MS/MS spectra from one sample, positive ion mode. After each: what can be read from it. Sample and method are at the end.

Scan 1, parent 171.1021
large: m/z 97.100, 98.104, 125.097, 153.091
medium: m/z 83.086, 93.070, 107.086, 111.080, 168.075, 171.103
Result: Composition C9H15O3+; not identified further. (p = 1.00). RT = 192 s.
Peaks: 171.103 C9H15O3+ precursor; 153.091 C9H13O2+ (loss of H2O); 125.097 C8H13O+ (loss of CH2O2); 111.080 C7H11O+ (loss of C2H4O2); 107.086 C8H11+ (loss of CH2O2 + H2O); 97.100 C7H13+ (loss of C2H2O3); 93.070 C7H9+ (loss of C2H6O3); 83.086 C6H11+ (loss of C3H4O3)

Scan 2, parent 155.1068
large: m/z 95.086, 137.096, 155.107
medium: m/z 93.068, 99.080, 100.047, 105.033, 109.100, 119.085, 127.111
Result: Composition C9H15O2+; not identified further. (p = 1.00). RT = 229 s.
Peaks: 155.107 C9H15O2+ precursor; 137.096 C9H13O+ (loss of H2O); 127.111 C8H15O+ (loss of CO); 119.085 C9H11+ (loss of 2 H2O); 109.100 C8H13+ (loss of CH2O2); 99.080 C6H11O+ (loss of C3H4O); 95.086 C7H11+ (loss of C2H4O2)

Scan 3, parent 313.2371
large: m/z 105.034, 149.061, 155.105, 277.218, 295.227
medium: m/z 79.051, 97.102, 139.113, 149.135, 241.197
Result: Composition C18H33O4+; not identified further. (p = 0.94). RT = 259 s.
Peaks: 295.227 C18H31O3+ (loss of H2O); 277.218 C18H29O2+ (loss of 2 H2O); 241.197 C18H25+ (loss of H8O4); 149.061 C9H9O2+ (loss of C9H24O2); 139.113 C9H15O+ (loss of C9H18O3); 105.034 C7H5O+; 97.102 C7H13+

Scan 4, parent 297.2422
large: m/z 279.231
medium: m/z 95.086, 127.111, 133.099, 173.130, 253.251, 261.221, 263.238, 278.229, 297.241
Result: Composition C18H33O3+; not identified further. (p = 0.98). RT = 340 s.
Peaks: 297.241 C18H33O3+ precursor; 279.231 C18H31O2+ (loss of H2O); 261.221 C18H29O+ (loss of 2 H2O); 253.251 C17H33O+ (loss of CO2); 127.111 C8H15O+ (loss of C10H18O2); 95.086 C7H11+

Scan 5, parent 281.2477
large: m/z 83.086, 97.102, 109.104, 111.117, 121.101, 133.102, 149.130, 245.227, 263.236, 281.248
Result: Composition C18H33O2+; not identified further. (p = 1.00). RT = 373 s.
Peaks: 281.248 C18H33O2+ precursor; 263.236 C18H31O+ (loss of H2O); 245.227 C18H29+ (loss of 2 H2O); 133.102 C10H13+ (loss of C8H20O2); 121.101 C9H13+ (loss of C9H20O2); 111.117 C8H15+ (loss of C10H18O2); 97.102 C7H13+ (loss of C11H20O2); 83.086 C6H11+ (loss of C12H22O2)

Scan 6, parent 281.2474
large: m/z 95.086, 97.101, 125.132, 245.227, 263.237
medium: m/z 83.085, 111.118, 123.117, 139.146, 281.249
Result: Composition C18H33O2+; not identified further. (p = 1.00). RT = 446 s.
Peaks: 281.249 C18H33O2+ precursor; 263.237 C18H31O+ (loss of H2O); 245.227 C18H29+ (loss of 2 H2O); 125.132 C9H17+ (loss of C9H16O2); 123.117 C9H15+ (loss of C9H18O2); 111.118 C8H15+ (loss of C10H18O2); 97.101 C7H13+ (loss of C11H20O2); 95.086 C7H11+ (loss of C11H22O2); 83.085 C6H11+ (loss of C12H22O2)

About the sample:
Organism: Homo sapiens
Instrument: maXis (Bruker Daltonics maXis series)
Preparation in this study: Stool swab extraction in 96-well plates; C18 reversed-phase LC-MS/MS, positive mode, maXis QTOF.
Material: human stool
Study: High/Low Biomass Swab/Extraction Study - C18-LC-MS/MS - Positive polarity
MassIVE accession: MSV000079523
